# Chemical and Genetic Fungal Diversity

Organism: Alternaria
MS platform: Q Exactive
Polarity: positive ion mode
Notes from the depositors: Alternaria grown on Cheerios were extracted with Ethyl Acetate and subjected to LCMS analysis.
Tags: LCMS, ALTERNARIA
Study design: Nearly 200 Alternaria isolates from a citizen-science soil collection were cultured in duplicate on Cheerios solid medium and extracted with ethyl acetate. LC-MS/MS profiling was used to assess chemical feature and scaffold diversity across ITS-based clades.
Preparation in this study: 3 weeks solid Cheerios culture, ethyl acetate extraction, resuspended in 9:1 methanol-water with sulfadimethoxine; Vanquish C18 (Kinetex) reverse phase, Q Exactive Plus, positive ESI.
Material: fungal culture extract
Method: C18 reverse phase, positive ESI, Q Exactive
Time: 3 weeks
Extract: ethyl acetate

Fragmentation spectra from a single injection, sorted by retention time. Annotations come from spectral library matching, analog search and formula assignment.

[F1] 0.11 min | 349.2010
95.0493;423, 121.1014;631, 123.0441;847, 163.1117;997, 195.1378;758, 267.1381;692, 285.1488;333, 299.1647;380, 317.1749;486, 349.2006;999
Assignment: Ion formula C20H29O5+; adduct and structure open.
Peak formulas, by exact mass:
- 95.0493 = C6H7O+
- 121.1014 = C9H13+
- 123.0441 = C7H7O2+
- 163.1117 = C11H15O+
- 195.1378 = C12H19O2+
- 267.1381 = C18H19O2+
- 285.1488 = C18H21O3+
- 299.1647 = C19H23O3+
- 317.1749 = C19H25O4+
- 349.2006 = precursor

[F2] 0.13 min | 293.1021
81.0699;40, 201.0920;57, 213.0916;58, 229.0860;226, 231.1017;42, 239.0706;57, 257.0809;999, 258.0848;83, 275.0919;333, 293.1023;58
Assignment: C15H16O6, [M+H]+: Altenuene or an isomer (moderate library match). COc1cc(O)c2c(c1)C1=CC(O)C(O)CC1(C)OC2=O.
Peak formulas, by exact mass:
- 201.0920 = C13H13O2+
- 213.0916 = C14H13O2+
- 229.0860 = C14H13O3+
- 231.1017 = C14H15O3+
- 239.0706 = C15H11O3+
- 257.0809 = C15H13O4+
- 275.0919 = C15H15O5+
- 293.1023 = precursor

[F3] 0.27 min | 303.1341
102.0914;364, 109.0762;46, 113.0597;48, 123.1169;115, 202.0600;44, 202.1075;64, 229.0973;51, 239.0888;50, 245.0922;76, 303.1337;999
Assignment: Ion formula probably C16H19N2O4+.
Peak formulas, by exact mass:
- 102.0914 = C5H12NO+
- 109.0762 = C6H9N2+
- 113.0597 = C6H9O2+
- 123.1169 = C9H15+
- 229.0973 = C13H13N2O2+
- 245.0922 = C13H13N2O3+
- 303.1337 = precursor
Chance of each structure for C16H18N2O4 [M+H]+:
- 20% Cn1c(=O)c(C(=O)NCC2CCCO2)c(O)c2ccccc21
- 4% CC(=O)C(C)(C)NC(=O)c1c(O)c2ccccc2n(C)c1=O
- 76% other

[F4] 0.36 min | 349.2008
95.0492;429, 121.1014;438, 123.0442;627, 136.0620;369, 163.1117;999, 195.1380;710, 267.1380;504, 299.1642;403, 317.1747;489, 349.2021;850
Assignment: Ion formula C20H29O5+; adduct and structure open.
Peak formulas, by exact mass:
- 95.0492 = C6H7O+
- 121.1014 = C9H13+
- 123.0442 = C7H7O2+
- 163.1117 = C11H15O+
- 195.1380 = C12H19O2+
- 267.1380 = C18H19O2+
- 299.1642 = C19H23O3+
- 317.1747 = C19H25O4+
- 349.2021 = precursor

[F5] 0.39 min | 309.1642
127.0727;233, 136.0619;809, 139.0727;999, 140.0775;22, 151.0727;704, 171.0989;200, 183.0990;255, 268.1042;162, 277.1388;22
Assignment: No confident match or formula.

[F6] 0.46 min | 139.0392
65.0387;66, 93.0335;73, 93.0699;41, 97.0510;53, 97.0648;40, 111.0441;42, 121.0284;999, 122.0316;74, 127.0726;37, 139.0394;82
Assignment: Ion formula C7H7O3+; adduct and structure open.
Peak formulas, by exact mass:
- 65.0387 = C5H5+
- 93.0335 = C6H5O+
- 111.0441 = C6H7O2+
- 121.0284 = C7H5O2+
- 139.0394 = precursor

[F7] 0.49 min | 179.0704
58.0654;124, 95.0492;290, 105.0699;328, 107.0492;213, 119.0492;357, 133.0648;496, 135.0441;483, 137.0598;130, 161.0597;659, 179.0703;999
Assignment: Ion formula C10H11O3+; adduct and structure open.
Peak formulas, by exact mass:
- 95.0492 = C6H7O+
- 105.0699 = C8H9+
- 107.0492 = C7H7O+
- 119.0492 = C8H7O+
- 133.0648 = C9H9O+
- 135.0441 = C8H7O2+
- 137.0598 = C8H9O2+
- 161.0597 = C10H9O2+
- 179.0703 = precursor

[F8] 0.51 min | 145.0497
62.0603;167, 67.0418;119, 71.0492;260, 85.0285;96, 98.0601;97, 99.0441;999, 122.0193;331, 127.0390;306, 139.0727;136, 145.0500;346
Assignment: Ion formula C6H9O4+; adduct and structure open.
Peak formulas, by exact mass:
- 71.0492 = C4H7O+
- 85.0285 = C4H5O2+
- 99.0441 = C5H7O2+
- 127.0390 = C6H7O3+
- 145.0500 = precursor

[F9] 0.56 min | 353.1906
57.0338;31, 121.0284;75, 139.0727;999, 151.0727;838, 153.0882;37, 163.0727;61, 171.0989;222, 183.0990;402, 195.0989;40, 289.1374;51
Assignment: No confident match or formula.

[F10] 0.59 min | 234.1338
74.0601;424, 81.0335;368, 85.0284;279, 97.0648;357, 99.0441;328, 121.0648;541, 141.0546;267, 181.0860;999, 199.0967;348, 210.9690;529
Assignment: Ion formula C10H20NO5+; adduct and structure open.
Peak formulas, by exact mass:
- 81.0335 = C5H5O+
- 85.0284 = C4H5O2+
- 97.0648 = C6H9O+
- 99.0441 = C5H7O2+
- 121.0648 = C8H9O+
- 141.0546 = C7H9O3+
- 181.0860 = C10H13O3+
- 199.0967 = C10H15O4+

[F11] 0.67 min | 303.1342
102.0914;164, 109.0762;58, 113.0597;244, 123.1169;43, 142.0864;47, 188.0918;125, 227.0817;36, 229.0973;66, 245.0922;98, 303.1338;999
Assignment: Likely formula C16H18N2O4 ([M+H]+, ion C16H19N2O4+).
Peak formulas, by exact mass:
- 102.0914 = C5H12NO+
- 109.0762 = C6H9N2+
- 113.0597 = C6H9O2+
- 123.1169 = C9H15+
- 142.0864 = C7H12NO2+
- 188.0918 = C8H14NO4+
- 227.0817 = C13H11N2O2+
- 229.0973 = C13H13N2O2+
- 245.0922 = C13H13N2O3+
- 303.1338 = precursor

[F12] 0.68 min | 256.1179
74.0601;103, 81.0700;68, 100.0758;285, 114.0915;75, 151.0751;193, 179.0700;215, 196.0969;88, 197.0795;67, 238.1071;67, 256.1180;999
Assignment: Ion formula C12H18NO5+; adduct and structure open.
Peak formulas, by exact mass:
- 74.0601 = C3H8NO+
- 81.0700 = C6H9+
- 100.0758 = C5H10NO+
- 114.0915 = C6H12NO+
- 151.0751 = C9H11O2+
- 179.0700 = C10H11O3+
- 196.0969 = C10H14NO3+
- 238.1071 = C12H16NO4+
- 256.1180 = precursor
Chance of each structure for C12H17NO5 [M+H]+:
- 10% Rubrobramide, CC(C)CC12NC(=O)C3(O)C(=O)CC(C)(OC13)O2
- 3% CCC(C)C12NC(=O)C3(O)C(=O)CC(C)(OC31)O2
- 87% other

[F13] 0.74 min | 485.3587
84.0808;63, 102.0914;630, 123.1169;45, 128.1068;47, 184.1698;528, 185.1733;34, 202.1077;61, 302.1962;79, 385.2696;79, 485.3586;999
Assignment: Likely formula C26H48N2O6 ([M+H]+, ion C26H49N2O6+).
Peak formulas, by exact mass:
- 84.0808 = C5H10N+
- 102.0914 = C5H12NO+
- 123.1169 = C9H15+
- 128.1068 = C7H14NO+
- 184.1698 = C11H22NO+
- 202.1077 = C9H16NO4+
- 302.1962 = C15H28NO5+
- 385.2696 = C20H37N2O5+
- 485.3586 = precursor
Chance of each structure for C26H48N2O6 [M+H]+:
- 49% CC1(C)CC(OC(=O)CCC(=O)OC2CC(C)(C)N(CCO)C(C)(C)C2)CC(C)(C)N1CCO
- 5% CCON1C(C)(C)CC(OC(=O)CCC(=O)OC2CC(C)(C)N(OCC)C(C)(C)C2)CC1(C)C
- 46% other

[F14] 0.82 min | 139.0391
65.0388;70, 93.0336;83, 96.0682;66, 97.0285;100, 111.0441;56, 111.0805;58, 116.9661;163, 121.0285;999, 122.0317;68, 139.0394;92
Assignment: Ion formula C7H7O3+; adduct and structure open.
Peak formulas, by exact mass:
- 65.0388 = C5H5+
- 93.0336 = C6H5O+
- 97.0285 = C5H5O2+
- 111.0441 = C6H7O2+
- 121.0285 = C7H5O2+
- 139.0394 = precursor

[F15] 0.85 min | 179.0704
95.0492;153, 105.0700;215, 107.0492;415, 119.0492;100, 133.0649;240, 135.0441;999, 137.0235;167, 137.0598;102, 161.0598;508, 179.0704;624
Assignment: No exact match. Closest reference: Caffeic acid, O=C(O)C=Cc1ccc(O)c(O)c1 ([M+H-H2O]+ 163.0390), shifted by +16.0313 (+CH4). That gives C10H11O3+. The scaffold is a hypothesis.
Peak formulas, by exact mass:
- 95.0492 = C6H7O+
- 105.0700 = C8H9+
- 107.0492 = C7H7O+
- 133.0649 = C9H9O+
- 135.0441 = C8H7O2+
- 161.0598 = C10H9O2+
- 179.0704 = precursor

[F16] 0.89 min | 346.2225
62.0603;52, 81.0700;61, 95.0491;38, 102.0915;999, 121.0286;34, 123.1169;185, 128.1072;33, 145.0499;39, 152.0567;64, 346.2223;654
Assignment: Likely formula C17H31NO6 ([M+H]+, ion C17H32NO6+).
Peak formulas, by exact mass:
- 62.0603 = C2H8NO+
- 81.0700 = C6H9+
- 102.0915 = C5H12NO+
- 123.1169 = C9H15+
- 346.2223 = precursor
Chance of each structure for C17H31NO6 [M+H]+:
- 16% CC1(C)CC(OC(=O)CCC(=O)OCCO)CC(C)(C)N1CCO (in silico)
- 5% CC1(C)CC(OCCOC(=O)CCC(=O)O)CC(C)(C)N1CCO (in silico)
- 79% other

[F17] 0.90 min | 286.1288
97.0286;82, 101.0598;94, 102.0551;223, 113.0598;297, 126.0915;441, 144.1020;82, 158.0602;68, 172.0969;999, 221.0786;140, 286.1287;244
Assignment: Likely formula C13H19NO6 ([M+H]+, ion C13H20NO6+). Class: Carboxylic acids and derivatives.
Peak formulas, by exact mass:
- 97.0286 = C5H5O2+
- 101.0598 = C5H9O2+
- 102.0551 = C4H8NO2+
- 113.0598 = C6H9O2+
- 126.0915 = C7H12NO+
- 144.1020 = C7H14NO2+
- 158.0602 = C10H8NO+
- 172.0969 = C8H14NO3+
- 286.1287 = precursor

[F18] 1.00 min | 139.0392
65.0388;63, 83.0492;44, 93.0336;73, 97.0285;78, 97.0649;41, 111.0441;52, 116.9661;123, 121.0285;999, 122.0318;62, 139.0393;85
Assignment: Ion formula C7H7O3+; adduct and structure open.
Peak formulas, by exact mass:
- 65.0388 = C5H5+
- 83.0492 = C5H7O+
- 93.0336 = C6H5O+
- 97.0285 = C5H5O2+
- 111.0441 = C6H7O2+
- 121.0285 = C7H5O2+
- 139.0393 = precursor

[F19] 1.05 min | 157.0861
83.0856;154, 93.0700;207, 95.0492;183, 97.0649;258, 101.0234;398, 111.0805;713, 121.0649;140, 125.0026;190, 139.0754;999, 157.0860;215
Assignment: Likely formula C8H12O3 ([M+H]+, ion C8H13O3+).
Peak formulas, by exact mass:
- 83.0856 = C6H11+
- 93.0700 = C7H9+
- 95.0492 = C6H7O+
- 97.0649 = C6H9O+
- 101.0234 = C4H5O3+
- 111.0805 = C7H11O+
- 121.0649 = C8H9O+
- 139.0754 = C8H11O2+
- 157.0860 = precursor

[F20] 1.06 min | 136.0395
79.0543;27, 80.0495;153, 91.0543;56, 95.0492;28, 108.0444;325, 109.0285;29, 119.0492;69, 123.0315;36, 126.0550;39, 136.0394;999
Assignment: Ion formula C7H6NO2+; adduct and structure open.
Peak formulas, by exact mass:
- 80.0495 = C5H6N+
- 108.0444 = C6H6NO+
- 109.0285 = C6H5O2+
- 123.0315 = C6H5NO2+•
- 136.0394 = precursor
Chance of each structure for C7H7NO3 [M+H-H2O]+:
- 36% 5-Aminosalicylic acid, Nc1ccc(O)c(C(=O)O)c1
- 12% 3-Hydroxyanthranilic acid, Nc1c(O)cccc1C(=O)O
- 6% 2-Amino-5-hydroxybenzoic acid, Nc1ccc(O)cc1C(=O)O
- 4% 3-amino-4-hydroxybenzoic acid, Nc1cc(C(=O)O)ccc1O
- 4% 3-aminosalicylic acid, Nc1cccc(C(=O)O)c1O
- 38% other

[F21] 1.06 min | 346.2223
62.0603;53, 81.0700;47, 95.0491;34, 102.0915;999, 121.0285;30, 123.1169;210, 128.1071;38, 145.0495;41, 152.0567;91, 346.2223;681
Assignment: Likely formula C17H31NO6 ([M+H]+, ion C17H32NO6+).
Peak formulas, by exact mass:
- 62.0603 = C2H8NO+
- 81.0700 = C6H9+
- 102.0915 = C5H12NO+
- 123.1169 = C9H15+
- 145.0495 = C6H9O4+
- 346.2223 = precursor
Chance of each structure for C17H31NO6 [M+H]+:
- 16% CC1(C)CC(OC(=O)CCC(=O)OCCO)CC(C)(C)N1CCO (in silico)
- 5% CC1(C)CC(OCCOC(=O)CCC(=O)O)CC(C)(C)N1CCO (in silico)
- 79% other

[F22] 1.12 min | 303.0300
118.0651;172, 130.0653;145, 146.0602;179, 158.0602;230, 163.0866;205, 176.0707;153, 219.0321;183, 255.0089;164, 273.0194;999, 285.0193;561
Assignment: Likely formula C12H12Cl2N2O3 ([M+H]+, ion C12H13Cl2N2O3+).
Peak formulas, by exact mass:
- 118.0651 = C8H8N+
- 130.0653 = C9H8N+
- 146.0602 = C9H8NO+
- 158.0602 = C10H8NO+
- 163.0866 = C9H11N2O+
- 176.0707 = C10H10NO2+
- 219.0321 = C11H8ClN2O+
- 255.0089 = C11H9Cl2N2O+
- 273.0194 = C11H11Cl2N2O2+
- 285.0193 = C12H11Cl2N2O2+

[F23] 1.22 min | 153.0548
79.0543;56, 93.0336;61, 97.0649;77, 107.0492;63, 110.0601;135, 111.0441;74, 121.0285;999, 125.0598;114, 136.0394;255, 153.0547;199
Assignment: Ion formula C8H9O3+; adduct and structure open.
Peak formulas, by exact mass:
- 79.0543 = C6H7+
- 93.0336 = C6H5O+
- 97.0649 = C6H9O+
- 107.0492 = C7H7O+
- 111.0441 = C6H7O2+
- 121.0285 = C7H5O2+
- 125.0598 = C7H9O2+
- 153.0547 = precursor

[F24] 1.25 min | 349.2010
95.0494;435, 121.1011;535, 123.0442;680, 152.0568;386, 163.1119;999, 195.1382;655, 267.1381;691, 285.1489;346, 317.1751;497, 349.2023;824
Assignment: Ion formula C20H29O5+; adduct and structure open.
Peak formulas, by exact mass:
- 95.0494 = C6H7O+
- 121.1011 = C9H13+
- 123.0442 = C7H7O2+
- 163.1119 = C11H15O+
- 195.1382 = C12H19O2+
- 267.1381 = C18H19O2+
- 285.1489 = C18H21O3+
- 317.1751 = C19H25O4+
- 349.2023 = precursor

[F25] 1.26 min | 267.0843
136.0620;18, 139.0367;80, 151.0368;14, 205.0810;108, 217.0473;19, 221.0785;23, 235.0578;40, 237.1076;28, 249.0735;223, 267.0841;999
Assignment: Likely formula C11H16O6 ([M+Na]+, ion C11H16NaO6+).
Peak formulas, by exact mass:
- 139.0367 = C5H8NaO3+
- 151.0368 = C6H8NaO3+
- 221.0785 = C10H14NaO4+
- 235.0578 = C10H12NaO5+
- 249.0735 = C11H14NaO5+
- 267.0841 = precursor

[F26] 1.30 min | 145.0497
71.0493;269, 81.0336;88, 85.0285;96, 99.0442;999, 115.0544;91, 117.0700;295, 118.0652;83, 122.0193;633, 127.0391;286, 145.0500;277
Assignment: Ion formula C6H9O4+; adduct and structure open.
Peak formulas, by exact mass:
- 71.0493 = C4H7O+
- 81.0336 = C5H5O+
- 85.0285 = C4H5O2+
- 99.0442 = C5H7O2+
- 127.0391 = C6H7O3+
- 145.0500 = precursor

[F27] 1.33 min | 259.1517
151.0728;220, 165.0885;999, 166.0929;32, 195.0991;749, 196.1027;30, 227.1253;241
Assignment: Likely formula C9H18N6O3 ([M+H]+, ion C9H19N6O3+).
Peak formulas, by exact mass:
- 165.0885 = C6H9N6+
- 195.0991 = C7H11N6O+
- 227.1253 = C8H15N6O2+
Chance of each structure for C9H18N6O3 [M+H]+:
- 45% COCNc1nc(NCOC)nc(NCOC)n1
- 24% COCNc1nc(N)nc(N(COC)COC)n1
- 31% other

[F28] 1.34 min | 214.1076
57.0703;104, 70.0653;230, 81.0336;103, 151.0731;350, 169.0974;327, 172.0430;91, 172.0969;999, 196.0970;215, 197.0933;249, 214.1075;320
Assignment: Ion formula C10H16NO4+; adduct and structure open.
Peak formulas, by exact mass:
- 57.0703 = C4H9+
- 70.0653 = C4H8N+
- 81.0336 = C5H5O+
- 172.0969 = C8H14NO3+
- 196.0970 = C10H14NO3+
- 214.1075 = precursor

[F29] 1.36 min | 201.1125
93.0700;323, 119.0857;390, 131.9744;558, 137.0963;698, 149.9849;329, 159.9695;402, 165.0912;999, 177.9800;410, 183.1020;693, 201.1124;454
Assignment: Ion formula C10H17O4+; adduct and structure open.
Peak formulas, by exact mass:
- 93.0700 = C7H9+
- 119.0857 = C9H11+
- 137.0963 = C9H13O+
- 165.0912 = C10H13O2+
- 183.1020 = C10H15O3+
- 201.1124 = precursor

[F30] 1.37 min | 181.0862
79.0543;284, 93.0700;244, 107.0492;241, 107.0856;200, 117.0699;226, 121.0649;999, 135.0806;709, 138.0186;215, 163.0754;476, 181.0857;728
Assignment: Ion formula C10H13O3+; adduct and structure open.
Peak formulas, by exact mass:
- 79.0543 = C6H7+
- 93.0700 = C7H9+
- 107.0492 = C7H7O+
- 107.0856 = C8H11+
- 117.0699 = C9H9+
- 121.0649 = C8H9O+
- 135.0806 = C9H11O+
- 163.0754 = C10H11O2+
- 181.0857 = precursor

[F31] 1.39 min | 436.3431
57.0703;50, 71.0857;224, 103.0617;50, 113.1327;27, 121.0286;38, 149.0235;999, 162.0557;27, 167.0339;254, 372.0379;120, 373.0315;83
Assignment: Likely formula C26H42O4 ([M+NH4]+, ion C26H46NO4+).
Peak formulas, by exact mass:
- 57.0703 = C4H9+
- 71.0857 = C5H11+
- 149.0235 = C8H5O3+
- 167.0339 = C8H7O4+
Chance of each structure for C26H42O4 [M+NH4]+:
- 11% Dinonyl phthalate, CCCCCCCCCOC(=O)c1ccccc1C(=O)OCCCCCCCCC
- 5% Octyl decyl phthalate, CCCCCCCCCCOC(=O)c1ccccc1C(=O)OCCCCCCCC
- 4% 1-O-heptyl 2-O-undecyl benzene-1,2-dicarboxylate, CCCCCCCCCCCOC(=O)c1ccccc1C(=O)OCCCCCCC
- 3% bis(2-ethylheptyl) benzene-1,2-dicarboxylate, CCCCCC(CC)COC(=O)c1ccccc1C(=O)OCC(CC)CCCCC
- 77% other

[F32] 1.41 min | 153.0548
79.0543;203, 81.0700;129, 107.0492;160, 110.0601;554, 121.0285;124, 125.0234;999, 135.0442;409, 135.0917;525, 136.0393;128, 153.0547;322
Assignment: Ion formula C8H9O3+; adduct and structure open.
Peak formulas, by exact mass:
- 79.0543 = C6H7+
- 81.0700 = C6H9+
- 107.0492 = C7H7O+
- 121.0285 = C7H5O2+
- 125.0234 = C6H5O3+
- 135.0442 = C8H7O2+
- 153.0547 = precursor

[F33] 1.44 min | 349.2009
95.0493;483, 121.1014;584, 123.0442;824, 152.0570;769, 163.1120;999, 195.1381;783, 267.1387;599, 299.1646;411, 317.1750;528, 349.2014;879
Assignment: Ion formula C20H29O5+; adduct and structure open.
Peak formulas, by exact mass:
- 95.0493 = C6H7O+
- 121.1014 = C9H13+
- 123.0442 = C7H7O2+
- 163.1120 = C11H15O+
- 195.1381 = C12H19O2+
- 267.1387 = C18H19O2+
- 299.1646 = C19H23O3+
- 317.1750 = C19H25O4+
- 349.2014 = precursor

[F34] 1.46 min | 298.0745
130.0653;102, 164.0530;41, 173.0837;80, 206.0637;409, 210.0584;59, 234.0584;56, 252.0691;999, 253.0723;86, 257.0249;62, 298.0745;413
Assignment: Likely formula C13H15NO5S ([M+H]+, ion C13H16NO5S+).
Peak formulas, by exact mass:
- 130.0653 = C9H8N+
- 164.0530 = C9H10NS+
- 206.0637 = C11H12NOS+
- 210.0584 = C10H12NO2S+
- 234.0584 = C12H12NO2S+
- 252.0691 = C12H14NO3S+
- 298.0745 = precursor

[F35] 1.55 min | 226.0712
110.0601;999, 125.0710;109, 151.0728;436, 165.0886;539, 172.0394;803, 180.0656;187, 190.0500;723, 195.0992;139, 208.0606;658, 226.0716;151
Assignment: Likely formula C10H11NO5 ([M+H]+, ion C10H12NO5+).
Peak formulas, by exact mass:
- 110.0601 = C6H8NO+
- 172.0394 = C10H6NO2+
- 180.0656 = C9H10NO3+
- 190.0500 = C10H8NO3+
- 208.0606 = C10H10NO4+
- 226.0716 = precursor
Chance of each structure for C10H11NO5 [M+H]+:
- 7% O=C(O)CC(O)C(=O)Nc1ccccc1O (in silico)
- 3% O=C(CC(O)C(=O)O)Nc1ccccc1O (in silico)
- 90% other

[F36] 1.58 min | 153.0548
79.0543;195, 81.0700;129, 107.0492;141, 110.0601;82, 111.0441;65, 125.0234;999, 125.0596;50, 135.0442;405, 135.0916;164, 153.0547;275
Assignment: Ion formula C8H9O3+; adduct and structure open.
Peak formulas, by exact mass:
- 79.0543 = C6H7+
- 81.0700 = C6H9+
- 107.0492 = C7H7O+
- 111.0441 = C6H7O2+
- 125.0234 = C6H5O3+
- 125.0596 = C7H9O2+
- 135.0442 = C8H7O2+
- 153.0547 = precursor

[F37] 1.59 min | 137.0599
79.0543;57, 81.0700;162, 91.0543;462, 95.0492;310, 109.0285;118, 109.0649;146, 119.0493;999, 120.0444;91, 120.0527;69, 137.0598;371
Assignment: Ion formula C8H9O2+; adduct and structure open.
Peak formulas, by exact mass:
- 79.0543 = C6H7+
- 81.0700 = C6H9+
- 91.0543 = C7H7+
- 95.0492 = C6H7O+
- 109.0285 = C6H5O2+
- 109.0649 = C7H9O+
- 119.0493 = C8H7O+
- 137.0598 = precursor

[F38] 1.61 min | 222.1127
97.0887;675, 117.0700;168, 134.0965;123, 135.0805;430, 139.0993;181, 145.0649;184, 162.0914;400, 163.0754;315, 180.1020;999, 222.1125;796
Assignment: Ion formula C12H16NO3+; adduct and structure open.
Peak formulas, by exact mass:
- 117.0700 = C9H9+
- 134.0965 = C9H12N+
- 135.0805 = C9H11O+
- 145.0649 = C10H9O+
- 162.0914 = C10H12NO+
- 163.0754 = C10H11O2+
- 180.1020 = C10H14NO2+
- 222.1125 = precursor
